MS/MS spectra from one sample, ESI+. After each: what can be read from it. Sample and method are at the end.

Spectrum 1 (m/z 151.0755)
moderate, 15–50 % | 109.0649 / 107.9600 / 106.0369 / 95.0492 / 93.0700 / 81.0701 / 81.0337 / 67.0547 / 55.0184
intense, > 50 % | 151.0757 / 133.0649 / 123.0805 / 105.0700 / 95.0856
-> The ion is C9H11O2+. Estimated probability 1.00. Retention 1.1 min.
Fragment ions: 55.0184 C3H3O+ (C6H8O lost); 67.0547 C5H7+ (C4H4O2 lost); 81.0337 C5H5O+ (C4H6O lost); 81.0701 C6H9+ (C3H2O2 lost); 93.0700 C7H9+ (C2H2O2 lost); 95.0492 C6H7O+ (C3H4O lost); 95.0856 C7H11+ (C2O2 lost); 105.0700 C8H9+ (CH2O2 lost); 109.0649 C7H9O+ (C2H2O lost); 123.0805 C8H11O+ (CO lost); 133.0649 C9H9O+ (H2O lost); 151.0757 precursor

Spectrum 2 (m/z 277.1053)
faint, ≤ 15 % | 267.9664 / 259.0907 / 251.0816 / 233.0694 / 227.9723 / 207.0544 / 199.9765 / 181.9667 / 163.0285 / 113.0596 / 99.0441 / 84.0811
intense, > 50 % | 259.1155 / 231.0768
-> Unassigned. Retention 0.8 min.

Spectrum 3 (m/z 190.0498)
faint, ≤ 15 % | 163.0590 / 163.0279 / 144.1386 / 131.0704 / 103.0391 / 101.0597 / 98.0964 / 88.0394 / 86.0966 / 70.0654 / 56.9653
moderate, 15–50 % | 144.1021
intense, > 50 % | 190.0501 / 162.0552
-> Ion C10H8NO3+, likely [M+H]+ of C10H7NO3; structure open. Class: Quinolines and derivatives. Estimated probability 0.98. Retention 0.4 min.
Possible structures for C10H7NO3 [M+H]+ (probability): Kynurenic acid, O=C(O)c1cc(=O)c2ccccc2[nH]1, p=0.30; 8-hydroxy-2-quinolinecarboxylic acid, O=C(O)c1ccc2cccc(O)c2n1, p=0.04; none of these, p=0.66
Fragment ions: 162.0552 C9H8NO2+ (CO lost); 190.0501 precursor

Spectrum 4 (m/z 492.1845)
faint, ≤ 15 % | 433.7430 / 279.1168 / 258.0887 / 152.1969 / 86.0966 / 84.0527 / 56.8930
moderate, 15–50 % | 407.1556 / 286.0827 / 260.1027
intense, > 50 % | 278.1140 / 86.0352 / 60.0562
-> No annotation. Retention 0.6 min.

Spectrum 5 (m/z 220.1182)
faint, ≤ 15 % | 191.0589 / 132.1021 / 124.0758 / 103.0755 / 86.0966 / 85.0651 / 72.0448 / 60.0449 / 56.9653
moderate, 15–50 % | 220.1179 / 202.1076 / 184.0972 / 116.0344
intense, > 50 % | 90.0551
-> Neutral formula C9H17NO5 ([M+H]+); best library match pantothenic acid, SMILES OCC(C)(C)C(O)C(=O)NCCC(=O)O. (Organic oxygen compounds / Organooxygen compounds). Retention 0.5 min.
Fragment ions: 72.0448 C3H6NO+ (C6H12O4 lost); 85.0651 C5H9O+ (C4H9NO4 lost); 86.0966 C5H12N+ (C4H6O5 lost); 90.0551 C3H8NO2+ (C6H10O3 lost); 103.0755 C5H11O2+ (*C(O)C(C)(C)CO); 116.0344 C4H6NO3+ (*C(=O)NCCC(=O)O); 124.0758 C7H10NO+ (C2H8O4 lost); 184.0972 C9H14NO3+ (2 H2O lost); 202.1076 C9H16NO4+ (H2O lost); 220.1179 precursor

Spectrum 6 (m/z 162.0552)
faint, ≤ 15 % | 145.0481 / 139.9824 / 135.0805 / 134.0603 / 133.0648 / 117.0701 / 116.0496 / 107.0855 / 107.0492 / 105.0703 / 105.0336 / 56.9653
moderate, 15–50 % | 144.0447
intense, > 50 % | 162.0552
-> The ion is C9H8NO2+. Estimated probability 1.00. Retention 0.6 min.
Fragment ions: 105.0336 C7H5O+ (C2H3NO lost); 107.0492 C7H7O+ (C2HNO lost); 116.0496 C8H6N+ (CH2O2 lost); 134.0603 C8H8NO+ (CO lost); 144.0447 C9H6NO+ (H2O lost); 162.0552 precursor

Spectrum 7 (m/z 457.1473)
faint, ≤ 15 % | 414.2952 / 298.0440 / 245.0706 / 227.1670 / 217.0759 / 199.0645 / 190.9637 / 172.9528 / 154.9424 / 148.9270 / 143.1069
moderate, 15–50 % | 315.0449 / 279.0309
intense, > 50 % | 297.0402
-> Unknown. Retention 0.8 min.

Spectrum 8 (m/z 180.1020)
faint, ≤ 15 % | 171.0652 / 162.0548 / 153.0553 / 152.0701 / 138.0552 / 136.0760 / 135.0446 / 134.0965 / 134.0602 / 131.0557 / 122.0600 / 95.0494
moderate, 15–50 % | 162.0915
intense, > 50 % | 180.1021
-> The ion is C10H14NO2+. Estimated probability 0.99. Retention 0.5 min.
Fragment ions: 95.0494 C6H7O+ (C4H7NO lost); 122.0600 C7H8NO+ (C3H6O lost); 134.0602 C8H8NO+ (C2H6O lost); 134.0965 C9H12N+ (CH2O2 lost); 135.0446 C8H7O2+ (C2H7N lost); 136.0760 C8H10NO+ (C2H4O lost); 138.0552 C7H8NO2+ (C3H6 lost); 152.0701 C8H10NO2+ (C2H4 lost); 162.0915 C10H12NO+ (H2O lost); 180.1021 precursor

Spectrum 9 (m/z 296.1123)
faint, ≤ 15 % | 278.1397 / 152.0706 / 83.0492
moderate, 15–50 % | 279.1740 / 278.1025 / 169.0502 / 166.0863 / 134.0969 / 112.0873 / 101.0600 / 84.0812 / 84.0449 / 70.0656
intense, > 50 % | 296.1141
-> Tentative composition C14H18NO6+. Estimated probability 0.57. Retention 0.6 min.
Fragment ions: 70.0656 C4H8N+; 83.0492 C5H7O+; 84.0449 C4H6NO+; 84.0812 C5H10N+; 101.0600 C5H9O2+ (C9H9NO4 lost); 134.0969 C9H12N+ (C5H6O6 lost); 152.0706 C8H10NO2+ (C6H8O4 lost); 166.0863 C9H12NO2+ (C5H6O4 lost); 169.0502 C8H9O4+ (C6H9NO2 lost); 278.1025 C14H16NO5+ (H2O lost); 296.1141 precursor

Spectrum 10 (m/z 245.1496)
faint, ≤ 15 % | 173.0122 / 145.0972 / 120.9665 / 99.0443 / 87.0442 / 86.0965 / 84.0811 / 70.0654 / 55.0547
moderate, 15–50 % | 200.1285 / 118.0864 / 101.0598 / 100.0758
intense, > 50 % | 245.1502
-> The ion is C11H21N2O4+. Class: Carboxylic acids and derivatives. Estimated probability 1.00. Retention 0.5 min.
Fragment ions: 55.0547 C4H7+ (C7H14N2O4 lost); 70.0654 C4H8N+ (C7H13NO4 lost); 84.0811 C5H10N+ (C6H11NO4 lost); 86.0965 C5H12N+ (C6H9NO4 lost); 87.0442 C4H7O2+ (C7H14N2O2 lost); 99.0443 C5H7O2+ (C6H14N2O2 lost); 100.0758 C5H10NO+ (C6H11NO3 lost); 101.0598 C5H9O2+ (C6H12N2O2 lost); 118.0864 C5H12NO2+ (C6H9NO2 lost); 145.0972 C6H13N2O2+ (C5H8O2 lost); 200.1285 C10H18NO3+ (CH3NO lost); 245.1502 precursor

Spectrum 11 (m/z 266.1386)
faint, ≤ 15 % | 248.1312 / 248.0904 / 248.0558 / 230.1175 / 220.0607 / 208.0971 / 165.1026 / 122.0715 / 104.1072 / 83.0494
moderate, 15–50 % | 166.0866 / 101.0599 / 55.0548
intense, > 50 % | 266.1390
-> The ion is C14H20NO4+. Estimated probability 0.99. Retention 0.5 min.
Fragment ions: 55.0548 C4H7+; 83.0494 C5H7O+ (C9H13NO3 lost); 101.0599 C5H9O2+ (C9H11NO2 lost); 104.1072 C5H14NO+ (C9H6O3 lost); 166.0866 C9H12NO2+ (C5H8O2 lost); 208.0971 C11H14NO3+ (C3H6O lost); 230.1175 C14H16NO2+ (2 H2O lost); 266.1390 precursor

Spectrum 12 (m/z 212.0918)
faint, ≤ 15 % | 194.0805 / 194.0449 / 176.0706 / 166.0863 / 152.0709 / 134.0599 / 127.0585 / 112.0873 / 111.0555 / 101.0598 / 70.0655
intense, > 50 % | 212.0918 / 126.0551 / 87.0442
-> Ion C10H14NO4+, likely [M+H]+ of C10H13NO4; structure open. Estimated probability 0.91. Retention 0.4 min.
Possible structures for C10H13NO4 [M+H]+ (probability): 4-(3-hydroxy-2-methyl-4-oxo-1-pyridinyl)butanoic acid, Cc1c(O)c(=O)ccn1CCCC(=O)O, p=0.12; 4-[5-hydroxy-2-(hydroxymethyl)pyridin-1-ium-1-yl]butanoate, O=C([O-])CCC[n+]1cc(O)ccc1CO, p=0.04; none of these, p=0.84
Fragment ions: 87.0442 C4H7O2+ (C6H7NO2 lost); 126.0551 C6H8NO2+ (C4H6O2 lost); 212.0918 precursor

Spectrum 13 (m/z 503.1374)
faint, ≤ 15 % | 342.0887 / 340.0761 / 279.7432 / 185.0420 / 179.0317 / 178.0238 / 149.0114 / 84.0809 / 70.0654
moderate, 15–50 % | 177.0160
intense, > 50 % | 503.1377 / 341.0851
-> Ion C19H28NaO14+, likely [M+Na]+ of C19H28O14; structure open. Class: Organooxygen compounds. Estimated probability 0.99. Retention 0.4 min.
Possible structures for C19H28O14 [M+Na]+ (probability): COc1cc(O)cc(OC2OC(CO)C(O)C(O)C2O)c1OC1OC(CO)C(O)C(O)C1O (in silico), p=0.11; COc1c(OC2OC(CO)C(O)C(O)C2O)ccc(OC2OC(CO)C(O)C(O)C2O)c1O (in silico), p=0.04; COc1cc(OC2OC(CO)C(O)C(O)C2O)cc(O)c1OC1OC(CO)C(O)C(O)C1O (in silico), p=0.04; none of these, p=0.81
Fragment ions: 177.0160 C7H6NaO4+; 179.0317 C7H8NaO4+; 185.0420 C6H10NaO5+; 341.0851 C13H18NaO9+ (C6H10O5 lost); 503.1377 precursor

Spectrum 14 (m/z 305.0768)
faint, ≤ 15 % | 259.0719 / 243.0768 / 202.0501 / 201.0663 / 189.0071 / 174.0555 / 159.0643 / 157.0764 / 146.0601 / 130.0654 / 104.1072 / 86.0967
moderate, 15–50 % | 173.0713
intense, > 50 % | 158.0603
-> Ion C14H13N2O6+, likely [M+H]+ of C14H12N2O6; structure open. Estimated probability 0.88. Retention 0.5 min.
Fragment ions: 130.0654 C9H8N+ (C5H5NO6 lost); 146.0601 C9H8NO+ (C5H5NO5 lost); 158.0603 C10H8NO+ (C4H5NO5 lost); 173.0713 C10H9N2O+ (C4H4O5 lost); 174.0555 C10H8NO2+ (C4H5NO4 lost); 202.0501 C11H8NO3+ (C3H5NO3 lost); 259.0719 C13H11N2O4+ (CH2O2 lost)

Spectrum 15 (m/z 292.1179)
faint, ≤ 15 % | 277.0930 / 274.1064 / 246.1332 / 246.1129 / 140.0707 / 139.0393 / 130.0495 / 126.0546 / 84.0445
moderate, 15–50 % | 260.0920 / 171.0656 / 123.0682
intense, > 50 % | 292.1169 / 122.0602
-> The ion is C15H18NO5+. Estimated probability 0.99. Retention 0.4 min.
Fragment ions: 84.0445 C4H6NO+; 122.0602 C7H8NO+ (C8H10O4 lost); 123.0682 C7H9NO+•; 126.0546 C6H8NO2+ (C9H10O3 lost); 130.0495 C5H8NO3+ (C10H10O2 lost); 139.0393 C7H7O3+ (C8H11NO2 lost); 140.0707 C7H10NO2+ (C8H8O3 lost); 171.0656 C8H11O4+ (C7H7NO lost); 246.1129 C14H16NO3+ (CH2O2 lost); 260.0920 C14H14NO4+ (CH4O lost); 292.1169 precursor

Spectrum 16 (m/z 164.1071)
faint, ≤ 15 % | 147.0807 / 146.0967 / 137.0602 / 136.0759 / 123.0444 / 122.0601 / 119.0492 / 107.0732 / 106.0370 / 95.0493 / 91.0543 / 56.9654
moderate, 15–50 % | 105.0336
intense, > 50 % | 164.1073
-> Ion C10H14NO+, likely [M+H]+ of C10H13NO; structure open. Estimated probability 0.94. Retention 0.4 min.
Fragment ions: 91.0543 C7H7+ (C3H7NO lost); 95.0493 C6H7O+ (C4H7N lost); 105.0336 C7H5O+ (C3H9N lost); 107.0732 C7H9N+•; 119.0492 C8H7O+ (C2H7N lost); 122.0601 C7H8NO+ (C3H6 lost); 136.0759 C8H10NO+ (C2H4 lost); 146.0967 C10H12N+ (H2O lost); 147.0807 C10H11O+ (NH3 lost); 164.1073 precursor

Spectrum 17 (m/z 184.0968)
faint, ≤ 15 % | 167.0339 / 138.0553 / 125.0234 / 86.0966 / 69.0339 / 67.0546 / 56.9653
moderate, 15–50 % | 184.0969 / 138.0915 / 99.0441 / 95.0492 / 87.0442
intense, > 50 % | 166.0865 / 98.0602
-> The ion is C9H14NO3+. Estimated probability 0.99. Retention 0.6 min.
Fragment ions: 67.0546 C5H7+ (C4H7NO3 lost); 69.0339 C4H5O+ (C5H9NO2 lost); 86.0966 C5H12N+ (C4H2O3 lost); 87.0442 C4H7O2+ (C5H7NO lost); 95.0492 C6H7O+ (C3H7NO2 lost); 98.0602 C5H8NO+ (C4H6O2 lost); 99.0441 C5H7O2+ (C4H7NO lost); 125.0234 C6H5O3+ (C3H9N lost); 138.0553 C7H8NO2+ (C2H6O lost); 138.0915 C8H12NO+ (CH2O2 lost); 166.0865 C9H12NO2+ (H2O lost); 184.0969 precursor

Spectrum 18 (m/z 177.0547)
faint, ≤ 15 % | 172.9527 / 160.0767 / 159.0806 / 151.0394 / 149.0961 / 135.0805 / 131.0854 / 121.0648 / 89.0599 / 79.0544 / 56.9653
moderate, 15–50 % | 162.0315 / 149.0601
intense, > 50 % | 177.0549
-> The ion is C10H9O3+. Estimated probability 0.99. Retention 0.8 min.
Fragment ions: 79.0544 C6H7+ (C4H2O3 lost); 121.0648 C8H9O+ (C2O2 lost); 149.0601 C9H9O2+ (CO lost); 151.0394 C8H7O3+ (C2H2 lost); 162.0315 C9H6O3+•; 177.0549 precursor

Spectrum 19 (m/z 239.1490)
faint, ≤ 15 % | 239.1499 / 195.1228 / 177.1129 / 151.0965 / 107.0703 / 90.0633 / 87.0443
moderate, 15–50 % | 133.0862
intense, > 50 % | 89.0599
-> The ion is C10H23O6+. Class: Organooxygen compounds. May be an in-source fragment. Estimated probability 1.00. Retention 0.8 min.
Fragment ions: 89.0599 C4H9O2+ (C6H14O4 lost); 133.0862 C6H13O3+ (C4H10O3 lost); 239.1499 precursor

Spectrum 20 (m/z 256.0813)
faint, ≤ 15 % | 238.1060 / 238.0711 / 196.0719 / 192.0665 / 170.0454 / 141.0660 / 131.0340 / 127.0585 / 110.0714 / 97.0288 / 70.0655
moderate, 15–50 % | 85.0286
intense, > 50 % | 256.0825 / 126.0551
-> The ion is C11H14NO6+. Estimated probability 1.00. Retention 0.4 min.
Possible structures for C11H13NO6 [M+H]+ (probability): 2-(3-hydroxy-2-methyl-4-oxo-1-pyridinyl)pentanedioic acid, Cc1c(O)c(=O)ccn1C(CCC(=O)O)C(=O)O, p=0.13; none of these, p=0.87
Fragment ions: 85.0286 C4H5O2+ (C7H9NO4 lost); 126.0551 C6H8NO2+ (C5H6O4 lost); 131.0340 C5H7O4+ (C6H7NO2 lost); 238.0711 C11H12NO5+ (H2O lost); 256.0825 precursor

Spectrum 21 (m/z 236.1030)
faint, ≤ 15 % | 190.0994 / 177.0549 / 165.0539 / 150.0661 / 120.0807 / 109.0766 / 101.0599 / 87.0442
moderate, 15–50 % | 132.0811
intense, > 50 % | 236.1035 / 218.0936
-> Ion C11H14N3O3+, likely [M+H]+ of C11H13N3O3; structure open. Estimated probability 0.84. Retention 0.9 min.
Fragment ions: 87.0442 C4H7O2+ (C7H7N3O lost); 109.0766 C6H9N2+ (C5H5NO3 lost); 132.0811 C9H10N+ (C2H4N2O3 lost); 150.0661 C7H8N3O+ (C4H6O2 lost); 218.0936 C11H12N3O2+ (H2O lost); 236.1035 precursor

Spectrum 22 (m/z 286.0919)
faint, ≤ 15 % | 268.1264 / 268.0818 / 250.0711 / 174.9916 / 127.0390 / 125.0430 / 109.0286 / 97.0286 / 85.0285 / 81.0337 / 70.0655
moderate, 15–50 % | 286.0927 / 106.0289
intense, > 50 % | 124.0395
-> The ion is C12H16NO7+. Estimated probability 1.00. Retention 0.4 min.
Fragment ions: 106.0289 C6H4NO+ (C6H12O6 lost); 124.0395 C6H6NO2+ (C6H10O5 lost); 250.0711 C12H12NO5+ (2 H2O lost); 286.0927 precursor

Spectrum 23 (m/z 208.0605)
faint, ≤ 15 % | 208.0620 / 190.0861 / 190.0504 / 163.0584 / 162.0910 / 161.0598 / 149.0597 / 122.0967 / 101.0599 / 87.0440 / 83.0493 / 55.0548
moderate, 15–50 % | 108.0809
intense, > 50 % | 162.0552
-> Ion C10H10NO4+, likely [M+H]+ of C10H9NO4; structure open. Estimated probability 0.94. Retention 0.6 min.
Possible structures for C10H9NO4 [M+H]+ (probability): 2-(5,6-dihydroxy-1H-indol-3-yl)acetic acid, O=C(O)Cc1c[nH]c2cc(O)c(O)cc12, p=0.04; JS-1, O=C(O)C1Cc2cc(O)c(O)cc2C=N1, p=0.03; 6,7-dihydro-5H-[1,3]dioxolo[4,5-f]indole-6-carboxylic acid, O=C(O)C1Cc2cc3c(cc2N1)OCO3, p=0.03; none of these, p=0.90
Fragment ions: 55.0548 C4H7+ (C6H3NO4 lost); 108.0809 C7H10N+ (C3O4 lost); 162.0552 C9H8NO2+ (CH2O2 lost); 190.0504 C10H8NO3+ (H2O lost); 208.0620 precursor

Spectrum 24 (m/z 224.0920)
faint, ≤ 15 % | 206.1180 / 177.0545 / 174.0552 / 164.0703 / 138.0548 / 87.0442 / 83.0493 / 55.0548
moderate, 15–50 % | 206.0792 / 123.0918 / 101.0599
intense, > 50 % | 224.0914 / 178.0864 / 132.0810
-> The ion is C11H14NO4+. Estimated probability 1.00. Retention 0.5 min.
Fragment ions: 55.0548 C4H7+ (C7H7NO4 lost); 83.0493 C5H7O+ (C6H7NO3 lost); 87.0442 C4H7O2+ (C7H7NO2 lost); 101.0599 C5H9O2+ (C6H5NO2 lost); 132.0810 C9H10N+ (C2H4O4 lost); 138.0548 C7H8NO2+ (C4H6O2 lost); 164.0703 C9H10NO2+ (C2H4O2 lost); 174.0552 C10H8NO2+ (CH6O2 lost); 177.0545 C10H9O3+ (CH5NO lost); 178.0864 C10H12NO2+ (CH2O2 lost); 224.0914 precursor

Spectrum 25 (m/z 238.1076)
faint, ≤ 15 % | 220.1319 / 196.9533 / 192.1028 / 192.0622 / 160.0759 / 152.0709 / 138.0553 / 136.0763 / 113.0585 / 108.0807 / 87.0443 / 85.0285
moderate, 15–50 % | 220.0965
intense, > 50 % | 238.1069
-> Ion C12H16NO4+, likely [M+H]+ of C12H15NO4; structure open. Estimated probability 0.84. Retention 0.4 min.
Fragment ions: 85.0285 C4H5O2+ (C8H11NO2 lost); 87.0443 C4H7O2+ (C8H9NO2 lost); 108.0807 C7H10N+ (C5H6O4 lost); 136.0763 C8H10NO+ (C4H6O3 lost); 138.0553 C7H8NO2+ (C5H8O2 lost); 152.0709 C8H10NO2+ (C4H6O2 lost); 160.0759 C10H10NO+ (C2H6O3 lost); 192.1028 C11H14NO2+ (CH2O2 lost); 220.0965 C12H14NO3+ (H2O lost); 238.1069 precursor

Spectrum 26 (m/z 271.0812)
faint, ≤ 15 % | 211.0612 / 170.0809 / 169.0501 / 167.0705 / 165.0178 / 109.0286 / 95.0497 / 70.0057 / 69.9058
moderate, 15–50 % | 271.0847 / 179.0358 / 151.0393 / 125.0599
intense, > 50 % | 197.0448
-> Tentative composition C12H15O7+. Estimated probability 0.85. Retention 1.2 min.
Possible structures for C12H14O7 [M+H]+ (probability): CCOC(=O)C1(CC(C)=O)OC(=O)C(O)=C1C(C)=O, p=0.16; COC(=O)C1=C(C(=O)OC)C2(C(=O)OC)CCC1O2, p=0.07; COC(=O)CC12CC(C(=O)OC)C(CC1=O)C(=O)O2, p=0.06; COC(=O)CC1=C(C(=O)OC)C(=O)CC1OC(C)=O, p=0.04; none of these, p=0.67
Fragment ions: 95.0497 C6H7O+ (C6H8O6 lost); 109.0286 C6H5O2+ (C6H10O5 lost); 125.0599 C7H9O2+ (C5H6O5 lost); 151.0393 C8H7O3+ (C4H8O4 lost); 165.0178 C8H5O4+ (C4H10O3 lost); 167.0705 C9H11O3+ (C3H4O4 lost); 169.0501 C8H9O4+ (C4H6O3 lost); 197.0448 C9H9O5+ (C3H6O2 lost); 211.0612 C10H11O5+ (C2H4O2 lost); 271.0847 precursor

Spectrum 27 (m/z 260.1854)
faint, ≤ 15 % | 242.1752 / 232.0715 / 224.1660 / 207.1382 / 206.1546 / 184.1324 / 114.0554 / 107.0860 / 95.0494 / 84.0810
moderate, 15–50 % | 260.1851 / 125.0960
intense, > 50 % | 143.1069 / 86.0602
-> The ion is C13H26NO4+. Estimated probability 0.99. Retention 1.1 min.
Fragment ions: 84.0810 C5H10N+ (C8H16O4 lost); 86.0602 C4H8NO+ (C9H18O3 lost); 107.0860 C8H11+ (C5H15NO4 lost); 125.0960 C8H13O+ (C5H13NO3 lost); 143.1069 C8H15O2+ (C5H11NO2 lost); 242.1752 C13H24NO3+ (H2O lost); 260.1851 precursor

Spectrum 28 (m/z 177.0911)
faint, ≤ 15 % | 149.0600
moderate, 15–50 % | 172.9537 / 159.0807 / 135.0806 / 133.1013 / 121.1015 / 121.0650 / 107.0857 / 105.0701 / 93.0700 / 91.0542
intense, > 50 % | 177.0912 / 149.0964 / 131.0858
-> The ion is C11H13O2+. Estimated probability 1.00. Retention 1.2 min.
Fragment ions: 91.0542 C7H7+ (C4H6O2 lost); 93.0700 C7H9+ (C4H4O2 lost); 105.0701 C8H9+ (C3H4O2 lost); 107.0857 C8H11+ (C3H2O2 lost); 121.0650 C8H9O+ (C3H4O lost); 121.1015 C9H13+ (C2O2 lost); 131.0858 C10H11+ (CH2O2 lost); 133.1013 C10H13+ (CO2 lost); 135.0806 C9H11O+ (C2H2O lost); 149.0600 C9H9O2+ (C2H4 lost); 149.0964 C10H13O+ (CO lost); 159.0807 C11H11O+ (H2O lost); 177.0912 precursor

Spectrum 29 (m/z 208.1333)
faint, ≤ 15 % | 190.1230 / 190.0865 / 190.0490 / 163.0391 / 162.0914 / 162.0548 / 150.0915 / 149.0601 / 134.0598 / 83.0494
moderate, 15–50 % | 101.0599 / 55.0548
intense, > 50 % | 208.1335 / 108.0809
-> The ion is C12H18NO2+. Estimated probability 0.99. Retention 0.5 min.
Fragment ions: 55.0548 C4H7+ (C8H11NO2 lost); 83.0494 C5H7O+ (C7H11NO lost); 101.0599 C5H9O2+ (C7H9N lost); 108.0809 C7H10N+ (C5H8O2 lost); 134.0598 C8H8NO+ (C4H10O lost); 149.0601 C9H9O2+ (C3H9N lost); 150.0915 C9H12NO+ (C3H6O lost); 162.0914 C10H12NO+ (C2H6O lost); 190.1230 C12H16NO+ (H2O lost); 208.1335 precursor

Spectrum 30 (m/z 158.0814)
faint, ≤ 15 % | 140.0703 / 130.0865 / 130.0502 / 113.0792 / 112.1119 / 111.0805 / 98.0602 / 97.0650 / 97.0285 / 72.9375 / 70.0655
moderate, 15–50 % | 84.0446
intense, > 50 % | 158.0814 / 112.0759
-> The ion is C7H12NO3+. Class: Carboxylic acids and derivatives. Estimated probability 1.00. Retention 0.5 min.
Possible structures (probability): 2-(ethylamino)pentanedioic acid, CCNC(CCC(=O)O)C(=O)O as [M+H-H2O]+, p=0.10; 1-ethyl-5-oxopyrrolidine-2-carboxylic acid, CCN1C(=O)CCC1C(=O)O as [M+H]+, p=0.06; none of these, p=0.84
Fragment ions: 84.0446 C4H6NO+ (C3H6O2 lost); 97.0285 C5H5O2+ (C2H7NO lost); 97.0650 C6H9O+ (CH3NO2 lost); 98.0602 C5H8NO+ (C2H4O2 lost); 112.0759 C6H10NO+ (CH2O2 lost); 130.0865 C6H12NO2+ (CO lost); 158.0814 precursor

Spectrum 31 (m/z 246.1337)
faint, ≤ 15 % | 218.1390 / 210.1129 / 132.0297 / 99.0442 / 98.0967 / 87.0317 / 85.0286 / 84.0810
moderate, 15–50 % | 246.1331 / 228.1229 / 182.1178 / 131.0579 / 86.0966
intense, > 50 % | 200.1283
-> The ion is C11H20NO5+. Class: Carboxylic acids and derivatives. Estimated probability 1.00. Retention 0.4 min.
Fragment ions: 84.0810 C5H10N+ (C6H10O5 lost); 85.0286 C4H5O2+ (C7H15NO3 lost); 86.0966 C5H12N+ (C6H8O5 lost); 98.0967 C6H12N+ (C5H8O5 lost); 99.0442 C5H7O2+ (C6H13NO3 lost); 132.0297 C4H6NO4+ (C7H14O lost); 182.1178 C10H16NO2+ (CH2O2 + H2O lost); 200.1283 C10H18NO3+ (CH2O2 lost); 210.1129 C11H16NO3+ (2 H2O lost); 218.1390 C10H20NO4+ (CO lost); 228.1229 C11H18NO4+ (H2O lost); 246.1331 precursor

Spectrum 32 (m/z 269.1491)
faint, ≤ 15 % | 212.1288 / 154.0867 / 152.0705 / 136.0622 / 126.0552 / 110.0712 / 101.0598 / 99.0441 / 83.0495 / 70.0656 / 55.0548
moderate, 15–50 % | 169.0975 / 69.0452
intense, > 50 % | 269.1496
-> C13H21N2O4+ fits the precursor and fragments; [M+H]+ of C13H20N2O4. Structure not assigned. Retention 0.5 min.
Fragment ions: 55.0548 C4H7+; 69.0452 C3H5N2+; 70.0656 C4H8N+ (C9H13NO4 lost); 83.0495 C5H7O+ (C8H14N2O3 lost); 99.0441 C5H7O2+ (C8H14N2O2 lost); 101.0598 C5H9O2+ (C8H12N2O2 lost); 126.0552 C6H8NO2+ (C7H13NO2 lost); 152.0705 C8H10NO2+ (C5H11NO2 lost); 154.0867 C8H12NO2+ (C5H9NO2 lost); 169.0975 C8H13N2O2+ (C5H8O2 lost); 212.1288 C11H18NO3+ (C2H3NO lost); 269.1496 precursor

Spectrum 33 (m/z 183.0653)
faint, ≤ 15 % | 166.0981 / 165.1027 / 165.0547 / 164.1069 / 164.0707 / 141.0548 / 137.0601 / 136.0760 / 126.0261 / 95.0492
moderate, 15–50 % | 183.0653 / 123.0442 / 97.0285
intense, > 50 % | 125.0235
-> The ion is C9H11O4+. Estimated probability 1.00. Retention 0.5 min.
Fragment ions: 95.0492 C6H7O+ (C3H4O3 lost); 97.0285 C5H5O2+ (C4H6O2 lost); 123.0442 C7H7O2+ (C2H4O2 lost); 125.0235 C6H5O3+ (C3H6O lost); 137.0601 C8H9O2+ (CH2O2 lost); 141.0548 C7H9O3+ (C2H2O lost); 165.0547 C9H9O3+ (H2O lost); 183.0653 precursor

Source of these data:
Source: Homo sapiens
Mass spectrometer: Q Exactive
Study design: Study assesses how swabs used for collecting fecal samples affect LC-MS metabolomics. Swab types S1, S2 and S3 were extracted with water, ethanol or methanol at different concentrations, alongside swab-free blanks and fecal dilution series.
Extract: 50% ethanol
Method: C18 RP-UHPLC Q Exactive positive
Swab type: S2
Material: feces
Title: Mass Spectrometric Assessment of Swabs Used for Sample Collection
